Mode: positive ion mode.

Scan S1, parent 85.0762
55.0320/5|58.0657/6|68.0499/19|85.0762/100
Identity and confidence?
Likely formula C4H8N2 ([M+H]+, ion C4H9N2+). Confidence 0.91. Retention time: 452 s.
Candidates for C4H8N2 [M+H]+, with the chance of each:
2-imino-3-methylcyclopropan-1-amine, CC1C(=N)C1N: 10%
2-amino-2-methylpropanenitrile, CC(C)(N)C#N: 4%
not listed: 86%
Assigned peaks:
85.0762 C4H9N2+ (precursor)
68.0499 C4H6N+ (NH3 lost)
58.0657 C3H8N+ (HCN lost)

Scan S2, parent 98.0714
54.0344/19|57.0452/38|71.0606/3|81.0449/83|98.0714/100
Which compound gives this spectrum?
The ion is C4H8N3+. Confidence 1.00. Retention time: 457 s.
Assigned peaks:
98.0714 C4H8N3+ (precursor)
81.0449 C4H5N2+ (NH3 lost)
71.0606 C3H7N2+ (HCN lost)
57.0452 C2H5N2+ (C2H3N lost)
54.0344 C3H4N+ (CH4N2 lost)

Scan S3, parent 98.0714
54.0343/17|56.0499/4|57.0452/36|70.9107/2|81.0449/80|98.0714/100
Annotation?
The ion is C4H8N3+. Confidence 1.00. Retention time: 462 s.
Assigned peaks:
98.0714 C4H8N3+ (precursor)
81.0449 C4H5N2+ (NH3 lost)
57.0452 C2H5N2+ (C2H3N lost)
56.0499 C3H6N+ (CH2N2 lost)
54.0343 C3H4N+ (CH4N2 lost)

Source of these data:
Acquired on: Q Exactive
Study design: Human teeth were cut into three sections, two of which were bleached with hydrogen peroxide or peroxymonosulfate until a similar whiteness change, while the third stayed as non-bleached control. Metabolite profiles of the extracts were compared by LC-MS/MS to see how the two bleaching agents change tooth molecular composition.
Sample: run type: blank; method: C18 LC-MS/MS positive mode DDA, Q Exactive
Study: phase 3 300 human teeth samples
Tags: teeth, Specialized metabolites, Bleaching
